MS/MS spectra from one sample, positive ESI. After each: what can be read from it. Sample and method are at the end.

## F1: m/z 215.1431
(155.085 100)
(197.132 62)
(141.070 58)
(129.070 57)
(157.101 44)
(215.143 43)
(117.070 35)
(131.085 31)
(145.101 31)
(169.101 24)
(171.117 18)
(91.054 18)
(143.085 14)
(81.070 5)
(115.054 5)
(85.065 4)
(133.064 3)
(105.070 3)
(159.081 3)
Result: Composition C15H19O+; not identified further. (p = 1.00). It comes off at 255 s.
Peak assignments: m/z 81.070 C6H9+; m/z 91.054 C7H7+; m/z 115.054 C9H7+; m/z 117.070 C9H9+ loss of C6H10O; m/z 129.070 C10H9+ loss of C5H10O; m/z 131.085 C10H11+ loss of C5H8O; m/z 141.070 C11H9+ loss of C4H10O; m/z 143.085 C11H11+ loss of C4H8O; m/z 145.101 C11H13+ loss of C4H6O; m/z 155.085 C12H11+ loss of C3H8O; m/z 157.101 C12H13+ loss of C3H6O; m/z 169.101 C13H13+ loss of C2H6O; m/z 171.117 C13H15+ loss of C2H4O; m/z 197.132 C15H17+ loss of H2O; m/z 215.143 precursor

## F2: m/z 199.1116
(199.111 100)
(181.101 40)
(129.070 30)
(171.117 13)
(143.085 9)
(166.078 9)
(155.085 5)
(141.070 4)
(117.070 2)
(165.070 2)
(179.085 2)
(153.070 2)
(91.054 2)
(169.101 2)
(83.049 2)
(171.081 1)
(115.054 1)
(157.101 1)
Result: Composition C14H15O+; not identified further. (p = 1.00). It comes off at 248 s.
Peak assignments: m/z 91.054 C7H7+; m/z 117.070 C9H9+ loss of C5H6O; m/z 129.070 C10H9+ loss of C4H6O; m/z 141.070 C11H9+ loss of C3H6O; m/z 143.085 C11H11+ loss of C3H4O; m/z 153.070 C12H9+ loss of C2H6O; m/z 155.085 C12H11+ loss of C2H4O; m/z 165.070 C13H9+ loss of CH6O; m/z 166.078 C13H10+•; m/z 169.101 C13H13+ loss of CH2O; m/z 171.117 C13H15+ loss of CO; m/z 181.101 C14H13+ loss of H2O; m/z 199.111 precursor

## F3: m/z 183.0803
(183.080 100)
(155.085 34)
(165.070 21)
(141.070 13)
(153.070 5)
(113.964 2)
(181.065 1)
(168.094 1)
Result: Composition C13H11O+; not identified further. (p = 1.00). It comes off at 252 s.
Ranked candidates for C13H10O [M+H]+: Fluorenol, OC1c2ccccc2-c2ccccc21 5%; 1,3-dihydrocyclopenta[b]naphthalen-2-one, O=C1Cc2cc3ccccc3cc2C1 4%; 1H-benzo[h]isochromene, C1=Cc2ccc3ccccc3c2CO1 4%; 1,3-dihydrophenalen-2-one, O=C1Cc2cccc3cccc(c23)C1 4%; other 83%
Peak assignments: m/z 141.070 C11H9+ loss of C2H2O; m/z 153.070 C12H9+ loss of CH2O; m/z 155.085 C12H11+ loss of CO; m/z 165.070 C13H9+ loss of H2O; m/z 183.080 precursor

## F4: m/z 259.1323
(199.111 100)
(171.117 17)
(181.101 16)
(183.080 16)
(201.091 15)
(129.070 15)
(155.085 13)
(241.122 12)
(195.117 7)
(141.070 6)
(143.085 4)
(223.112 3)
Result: Likely formula C16H18O3 ([M+H]+, ion C16H19O3+). (p = 0.75). It comes off at 249 s.
Peak assignments: m/z 129.070 C10H9+; m/z 141.070 C11H9+; m/z 143.085 C11H11+; m/z 155.085 C12H11+; m/z 171.117 C13H15+ loss of C3H4O3; m/z 181.101 C14H13+ loss of C2H6O3; m/z 183.080 C13H11O+ loss of C3H8O2; m/z 195.117 C15H15+ loss of CH2O2 + H2O; m/z 199.111 C14H15O+ loss of C2H4O2; m/z 201.091 C13H13O2+ loss of C3H6O; m/z 241.122 C16H17O2+ loss of H2O

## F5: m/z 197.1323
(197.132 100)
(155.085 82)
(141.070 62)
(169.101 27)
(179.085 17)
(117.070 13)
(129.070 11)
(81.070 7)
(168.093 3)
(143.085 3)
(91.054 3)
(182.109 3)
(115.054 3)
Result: Composition C15H17+; not identified further. (p = 1.00). It comes off at 255 s.
Peak assignments: m/z 81.070 C6H9+; m/z 117.070 C9H9+ loss of C6H8; m/z 129.070 C10H9+ loss of C5H8; m/z 141.070 C11H9+ loss of C4H8; m/z 155.085 C12H11+ loss of C3H6; m/z 169.101 C13H13+ loss of C2H4; m/z 197.132 precursor

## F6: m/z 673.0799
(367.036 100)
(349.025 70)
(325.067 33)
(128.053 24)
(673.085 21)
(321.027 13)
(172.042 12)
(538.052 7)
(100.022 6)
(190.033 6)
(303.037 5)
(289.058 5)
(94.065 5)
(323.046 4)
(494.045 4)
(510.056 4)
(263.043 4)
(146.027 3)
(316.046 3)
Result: Level 4: C18H29N2O21PS | [M+H]+. It comes off at 244 s.
Peak assignments: m/z 94.065 C6H8N+; m/z 100.022 C4H6NS+; m/z 128.053 C6H10NS+; m/z 172.042 C7H10NO2S+; m/z 190.033 C10H8NOS+; m/z 673.085 precursor

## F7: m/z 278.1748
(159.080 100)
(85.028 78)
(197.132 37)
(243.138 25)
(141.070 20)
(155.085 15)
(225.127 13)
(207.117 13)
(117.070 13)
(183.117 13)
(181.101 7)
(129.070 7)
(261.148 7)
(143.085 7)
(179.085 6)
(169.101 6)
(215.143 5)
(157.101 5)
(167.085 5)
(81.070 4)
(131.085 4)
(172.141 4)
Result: Composition C16H24NO3+; not identified further. (p = 1.00). It comes off at 254 s.
Peak assignments: m/z 81.070 C6H9+; m/z 85.028 C4H5O2+; m/z 117.070 C9H9+; m/z 129.070 C10H9+; m/z 141.070 C11H9+; m/z 143.085 C11H11+; m/z 157.101 C12H13+; m/z 159.080 C11H11O+; m/z 167.085 C13H11+; m/z 169.101 C13H13+; m/z 179.085 C14H11+ loss of C2H13NO3; m/z 181.101 C14H13+ loss of C2H11NO3; m/z 183.117 C14H15+ loss of C2H9NO3; m/z 197.132 C15H17+ loss of CH7NO3; m/z 207.117 C16H15+ loss of H9NO3; m/z 215.143 C15H19O+ loss of CH5NO2; m/z 225.127 C16H17O+ loss of 2 H2O + NH3; m/z 243.138 C16H19O2+ loss of H2O + NH3; m/z 261.148 C16H21O3+ loss of NH3

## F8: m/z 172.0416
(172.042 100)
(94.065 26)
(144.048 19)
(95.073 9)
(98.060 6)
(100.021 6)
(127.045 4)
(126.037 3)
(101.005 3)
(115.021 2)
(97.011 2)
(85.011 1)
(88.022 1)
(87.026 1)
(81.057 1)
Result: Composition C7H10NO2S+; not identified further. (p = 0.97). It comes off at 243 s.
Peak assignments: m/z 85.011 C4H5S+ loss of C3H5NO2; m/z 88.022 C3H6NS+ loss of C4H4O2; m/z 94.065 C6H8N+ loss of CH2O2S; m/z 97.011 C5H5S+ loss of C2H5NO2; m/z 98.060 C5H8NO+ loss of C2H2OS; m/z 100.021 C4H6NS+ loss of C3H4O2; m/z 101.005 C4H5OS+ loss of C3H5NO; m/z 115.021 C5H7OS+ loss of C2H3NO; m/z 126.037 C6H8NS+ loss of CH2O2; m/z 144.048 C6H10NOS+ loss of CO; m/z 172.042 precursor

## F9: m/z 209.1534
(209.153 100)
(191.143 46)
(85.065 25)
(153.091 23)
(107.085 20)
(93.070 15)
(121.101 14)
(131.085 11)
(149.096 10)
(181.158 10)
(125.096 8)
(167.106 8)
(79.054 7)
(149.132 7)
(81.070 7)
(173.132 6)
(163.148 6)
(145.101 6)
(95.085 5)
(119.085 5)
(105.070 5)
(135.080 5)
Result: Composition C13H21O2+; not identified further. (p = 1.00). It comes off at 247 s.
Peak assignments: m/z 79.054 C6H7+; m/z 81.070 C6H9+; m/z 85.065 C5H9O+; m/z 93.070 C7H9+; m/z 95.085 C7H11+; m/z 105.070 C8H9+; m/z 107.085 C8H11+; m/z 119.085 C9H11+ loss of C4H10O2; m/z 121.101 C9H13+ loss of C4H8O2; m/z 125.096 C8H13O+ loss of C5H8O; m/z 131.085 C10H11+ loss of C3H10O2; m/z 135.080 C9H11O+ loss of C4H10O; m/z 145.101 C11H13+ loss of C2H8O2; m/z 149.096 C10H13O+ loss of C3H8O; m/z 149.132 C11H17+ loss of C2H4O2; m/z 153.091 C9H13O2+ loss of C4H8; m/z 163.148 C12H19+ loss of CH2O2; m/z 167.106 C10H15O2+ loss of C3H6; m/z 173.132 C13H17+ loss of 2 H2O; m/z 181.158 C12H21O+ loss of CO; m/z 191.143 C13H19O+ loss of H2O; m/z 209.153 precursor

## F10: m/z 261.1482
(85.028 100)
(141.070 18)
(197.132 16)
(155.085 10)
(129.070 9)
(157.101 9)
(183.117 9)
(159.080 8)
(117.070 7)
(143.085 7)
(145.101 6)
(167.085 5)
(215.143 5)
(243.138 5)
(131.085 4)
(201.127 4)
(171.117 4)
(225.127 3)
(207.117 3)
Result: Composition C16H21O3+; not identified further. (p = 1.00). It comes off at 254 s.
Peak assignments: m/z 85.028 C4H5O2+; m/z 117.070 C9H9+; m/z 129.070 C10H9+; m/z 141.070 C11H9+; m/z 143.085 C11H11+; m/z 145.101 C11H13+; m/z 155.085 C12H11+; m/z 157.101 C12H13+; m/z 159.080 C11H11O+; m/z 167.085 C13H11+ loss of C3H10O3; m/z 183.117 C14H15+ loss of C2H6O3; m/z 197.132 C15H17+ loss of CH2O2 + H2O; m/z 215.143 C15H19O+ loss of CH2O2; m/z 243.138 C16H19O2+ loss of H2O

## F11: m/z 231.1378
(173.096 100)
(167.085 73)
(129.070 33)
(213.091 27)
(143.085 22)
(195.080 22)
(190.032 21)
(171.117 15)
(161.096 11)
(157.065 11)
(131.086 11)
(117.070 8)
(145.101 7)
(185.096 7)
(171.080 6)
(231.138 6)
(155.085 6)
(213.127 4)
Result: Composition C15H19O2+; not identified further. (p = 0.99). It comes off at 251 s.
Peak assignments: m/z 117.070 C9H9+; m/z 129.070 C10H9+; m/z 131.086 C10H11+; m/z 143.085 C11H11+ loss of C4H8O2; m/z 145.101 C11H13+ loss of C4H6O2; m/z 155.085 C12H11+ loss of C3H8O2; m/z 157.065 C11H9O+ loss of C4H10O; m/z 161.096 C11H13O+ loss of C4H6O; m/z 167.085 C13H11+ loss of C2H8O2; m/z 171.080 C12H11O+ loss of C3H8O; m/z 171.117 C13H15+ loss of C2H4O2; m/z 173.096 C12H13O+ loss of C3H6O; m/z 185.096 C13H13O+ loss of C2H6O; m/z 231.138 precursor

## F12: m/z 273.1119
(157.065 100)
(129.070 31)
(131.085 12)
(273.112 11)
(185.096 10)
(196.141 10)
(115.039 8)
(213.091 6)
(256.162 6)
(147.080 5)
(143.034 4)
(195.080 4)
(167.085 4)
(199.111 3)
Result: Composition C16H17O4+; not identified further. (p = 1.00). It comes off at 249 s.
Peak assignments: m/z 115.039 C5H7O3+; m/z 129.070 C10H9+; m/z 131.085 C10H11+; m/z 143.034 C6H7O4+; m/z 147.080 C10H11O+; m/z 157.065 C11H9O+; m/z 185.096 C13H13O+ loss of C3H4O3; m/z 213.091 C14H13O2+ loss of C2H4O2; m/z 273.112 precursor

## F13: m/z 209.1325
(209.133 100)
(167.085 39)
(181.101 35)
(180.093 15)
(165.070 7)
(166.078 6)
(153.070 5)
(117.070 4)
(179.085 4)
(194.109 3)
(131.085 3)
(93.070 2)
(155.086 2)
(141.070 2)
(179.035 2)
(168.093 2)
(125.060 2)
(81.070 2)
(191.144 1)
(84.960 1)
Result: Composition C16H17+; not identified further. (p = 0.99). It comes off at 253 s.
Peak assignments: m/z 93.070 C7H9+; m/z 117.070 C9H9+ loss of C7H8; m/z 131.085 C10H11+ loss of C6H6; m/z 141.070 C11H9+ loss of C5H8; m/z 153.070 C12H9+ loss of C4H8; m/z 155.086 C12H11+ loss of C4H6; m/z 165.070 C13H9+ loss of C3H8; m/z 166.078 C13H10+•; m/z 167.085 C13H11+ loss of C3H6; m/z 179.085 C14H11+ loss of C2H6; m/z 180.093 C14H12+•; m/z 181.101 C14H13+ loss of C2H4; m/z 209.133 precursor

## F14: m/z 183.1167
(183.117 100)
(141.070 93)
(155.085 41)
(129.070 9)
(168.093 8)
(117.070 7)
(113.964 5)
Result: Composition C14H15+; not identified further. (p = 1.00). It comes off at 255 s.
Peak assignments: m/z 117.070 C9H9+ loss of C5H6; m/z 129.070 C10H9+ loss of C4H6; m/z 141.070 C11H9+ loss of C3H6; m/z 155.085 C12H11+ loss of C2H4; m/z 183.117 precursor

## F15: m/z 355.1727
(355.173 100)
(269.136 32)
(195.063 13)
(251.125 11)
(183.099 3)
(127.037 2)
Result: Likely formula C16H28O7 ([M+Na]+, ion C16H28NaO7+). (p = 0.98). It comes off at 252 s.
Ranked candidates for C16H28O7 [M+Na]+: CCCCCC(O)CC(=O)OC(C)CC(=O)OC(C)CC(=O)O (in silico) 13%; other 87%
Peak assignments: m/z 127.037 C4H8NaO3+; m/z 183.099 C8H16NaO3+; m/z 195.063 C8H12NaO4+; m/z 251.125 C12H20NaO4+; m/z 269.136 C12H22NaO5+ loss of C4H6O2; m/z 355.173 precursor

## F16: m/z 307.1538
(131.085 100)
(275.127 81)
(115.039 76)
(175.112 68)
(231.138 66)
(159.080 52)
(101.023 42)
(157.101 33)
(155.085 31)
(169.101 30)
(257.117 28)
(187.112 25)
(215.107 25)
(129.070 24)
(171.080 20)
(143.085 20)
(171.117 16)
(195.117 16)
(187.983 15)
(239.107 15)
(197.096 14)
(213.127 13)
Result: Composition C17H23O5+; not identified further. (p = 0.99). It comes off at 249 s.
Peak assignments: m/z 101.023 C4H5O3+; m/z 115.039 C5H7O3+; m/z 129.070 C10H9+; m/z 131.085 C10H11+; m/z 143.085 C11H11+; m/z 155.085 C12H11+; m/z 157.101 C12H13+; m/z 159.080 C11H11O+; m/z 169.101 C13H13+; m/z 171.080 C12H11O+; m/z 171.117 C13H15+; m/z 175.112 C12H15O+; m/z 187.112 C13H15O+; m/z 195.117 C15H15+; m/z 197.096 C14H13O+; m/z 213.127 C15H17O+ loss of C2H6O4; m/z 215.107 C14H15O2+ loss of C3H8O3; m/z 231.138 C15H19O2+ loss of C2H4O3; m/z 239.107 C16H15O2+ loss of CH8O3; m/z 257.117 C16H17O3+ loss of CH6O2; m/z 275.127 C16H19O4+ loss of CH4O

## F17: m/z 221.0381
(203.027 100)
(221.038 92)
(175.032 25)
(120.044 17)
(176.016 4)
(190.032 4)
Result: Likely formula C10H8N2O2S ([M+H]+, ion C10H9N2O2S+). (p = 0.88). It comes off at 248 s.
Ranked candidates for C10H8N2O2S [M+H]+: ON=Cc1csc(-c2ccccc2O)n1 (in silico) 16%; other 84%
Peak assignments: m/z 120.044 C7H6NO+; m/z 175.032 C9H7N2S+ loss of CH2O2; m/z 176.016 C9H6NOS+ loss of CH3NO; m/z 203.027 C10H7N2OS+ loss of H2O; m/z 221.038 precursor

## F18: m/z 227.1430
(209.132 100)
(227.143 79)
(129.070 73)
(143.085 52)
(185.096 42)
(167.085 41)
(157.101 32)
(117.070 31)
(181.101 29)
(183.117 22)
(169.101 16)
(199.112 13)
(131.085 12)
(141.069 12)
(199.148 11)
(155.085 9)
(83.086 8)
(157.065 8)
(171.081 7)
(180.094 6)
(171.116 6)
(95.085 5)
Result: Composition C16H19O+; not identified further. (p = 1.00). It comes off at 252 s.
Peak assignments: m/z 83.086 C6H11+; m/z 95.085 C7H11+; m/z 117.070 C9H9+; m/z 129.070 C10H9+ loss of C6H10O; m/z 131.085 C10H11+ loss of C6H8O; m/z 141.069 C11H9+ loss of C5H10O; m/z 143.085 C11H11+ loss of C5H8O; m/z 155.085 C12H11+ loss of C4H8O; m/z 157.065 C11H9O+ loss of C5H10; m/z 157.101 C12H13+ loss of C4H6O; m/z 167.085 C13H11+ loss of C3H8O; m/z 169.101 C13H13+ loss of C3H6O; m/z 171.081 C12H11O+ loss of C4H8; m/z 171.116 C13H15+ loss of C3H4O; m/z 181.101 C14H13+ loss of C2H6O; m/z 183.117 C14H15+ loss of C2H4O; m/z 185.096 C13H13O+ loss of C3H6; m/z 199.112 C14H15O+ loss of C2H4; m/z 199.148 C15H19+ loss of CO; m/z 209.132 C16H17+ loss of H2O; m/z 227.143 precursor

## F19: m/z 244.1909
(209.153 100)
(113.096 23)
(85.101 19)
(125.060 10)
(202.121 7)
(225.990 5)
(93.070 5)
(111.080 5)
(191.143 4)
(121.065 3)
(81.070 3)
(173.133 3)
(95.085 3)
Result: Likely formula C13H22O3 ([M+NH4]+, ion C13H26NO3+). (p = 0.97). It comes off at 251 s.
Peak assignments: m/z 85.101 C6H13+; m/z 93.070 C7H9+; m/z 111.080 C7H11O+; m/z 113.096 C7H13O+; m/z 125.060 C7H9O2+; m/z 191.143 C13H19O+ loss of 2 H2O + NH3; m/z 209.153 C13H21O2+ loss of H2O + NH3

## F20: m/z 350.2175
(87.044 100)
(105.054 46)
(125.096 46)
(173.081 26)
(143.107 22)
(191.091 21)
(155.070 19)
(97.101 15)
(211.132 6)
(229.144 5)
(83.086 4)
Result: Tentative composition C16H32NO7+. (p = 0.68). It comes off at 253 s.
Peak assignments: m/z 83.086 C6H11+; m/z 87.044 C4H7O2+; m/z 97.101 C7H13+; m/z 105.054 C4H9O3+; m/z 125.096 C8H13O+; m/z 143.107 C8H15O2+; m/z 155.070 C8H11O3+; m/z 173.081 C8H13O4+; m/z 191.091 C8H15O5+; m/z 229.144 C12H21O4+

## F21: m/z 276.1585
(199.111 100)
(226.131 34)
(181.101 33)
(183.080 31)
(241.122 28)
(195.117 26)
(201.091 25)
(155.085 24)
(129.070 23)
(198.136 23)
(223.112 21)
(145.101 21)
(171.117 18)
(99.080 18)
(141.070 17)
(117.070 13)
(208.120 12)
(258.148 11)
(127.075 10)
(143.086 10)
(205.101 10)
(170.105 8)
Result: Likely formula C16H18O3 ([M+NH4]+, ion C16H22NO3+). (p = 0.91). It comes off at 248 s.
Peak assignments: m/z 99.080 C6H11O+; m/z 117.070 C9H9+; m/z 127.075 C7H11O2+; m/z 129.070 C10H9+; m/z 141.070 C11H9+; m/z 143.086 C11H11+; m/z 145.101 C11H13+; m/z 155.085 C12H11+; m/z 171.117 C13H15+; m/z 181.101 C14H13+ loss of C2H9NO3; m/z 183.080 C13H11O+ loss of C3H11NO2; m/z 195.117 C15H15+ loss of CH7NO3; m/z 199.111 C14H15O+ loss of C2H7NO2; m/z 201.091 C13H13O2+ loss of C3H9NO; m/z 205.101 C16H13+ loss of H9NO3; m/z 223.112 C16H15O+ loss of 2 H2O + NH3; m/z 241.122 C16H17O2+ loss of H2O + NH3; m/z 258.148 C16H20NO2+ loss of H2O

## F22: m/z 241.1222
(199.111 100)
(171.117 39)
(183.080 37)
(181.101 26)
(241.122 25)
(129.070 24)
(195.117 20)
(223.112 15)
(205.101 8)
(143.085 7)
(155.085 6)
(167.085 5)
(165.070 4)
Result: Composition C16H17O2+; not identified further. (p = 1.00). It comes off at 247 s.
Peak assignments: m/z 129.070 C10H9+; m/z 143.085 C11H11+ loss of C5H6O2; m/z 155.085 C12H11+ loss of C4H6O2; m/z 165.070 C13H9+ loss of C3H8O2; m/z 167.085 C13H11+ loss of C3H6O2; m/z 171.117 C13H15+ loss of C3H2O2; m/z 181.101 C14H13+ loss of C2H4O2; m/z 183.080 C13H11O+ loss of C3H6O; m/z 195.117 C15H15+ loss of CH2O2; m/z 199.111 C14H15O+ loss of C2H2O; m/z 205.101 C16H13+ loss of 2 H2O; m/z 223.112 C16H15O+ loss of H2O; m/z 241.122 precursor

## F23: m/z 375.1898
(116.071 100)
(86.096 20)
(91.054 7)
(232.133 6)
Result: Likely formula C20H26N2O5 ([M+H]+, ion C20H27N2O5+). Class: Carboxylic acids and derivatives. (p = 0.98). It comes off at 252 s.
Peak assignments: m/z 86.096 C5H12N+; m/z 91.054 C7H7+; m/z 116.071 C5H10NO2+; m/z 232.133 C14H18NO2+

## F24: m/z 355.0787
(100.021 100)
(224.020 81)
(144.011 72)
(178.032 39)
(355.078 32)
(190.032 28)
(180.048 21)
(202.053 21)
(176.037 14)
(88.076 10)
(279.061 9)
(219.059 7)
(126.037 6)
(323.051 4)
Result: Likely formula C15H18N2O4S2 ([M+H]+, ion C15H19N2O4S2+). Class: Carboxylic acids and derivatives. (p = 0.97). It comes off at 246 s.
Ranked candidates for C15H18N2O4S2 [M+H]+: COC1(C(=O)O)CSC(C2CSC(c3ccccc3O)=N2)N1C (in silico) 19%; other 81%
Peak assignments: m/z 88.076 C4H10NO+; m/z 100.021 C4H6NS+; m/z 126.037 C6H8NS+; m/z 144.011 C5H6NO2S+; m/z 176.037 C6H10NO3S+; m/z 178.032 C9H8NOS+; m/z 180.048 C9H10NOS+; m/z 190.032 C10H8NOS+; m/z 202.053 C8H12NO3S+; m/z 219.059 C11H11N2OS+; m/z 224.020 C10H10NOS2+; m/z 279.061 C13H15N2OS2+ loss of C2H4O3; m/z 355.078 precursor

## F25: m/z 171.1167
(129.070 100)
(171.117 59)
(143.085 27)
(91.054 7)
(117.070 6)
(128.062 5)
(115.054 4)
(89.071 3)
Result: Composition C13H15+; not identified further. (p = 0.99). It comes off at 252 s.
Peak assignments: m/z 91.054 C7H7+ loss of C6H8; m/z 117.070 C9H9+ loss of C4H6; m/z 129.070 C10H9+ loss of C3H6; m/z 143.085 C11H11+ loss of C2H4; m/z 171.117 precursor

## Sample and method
Organism or sample type: Pseudomonas
Instrument: Q Exactive
Sample: fraction: 7
Data set: Fractions Pseudomonas
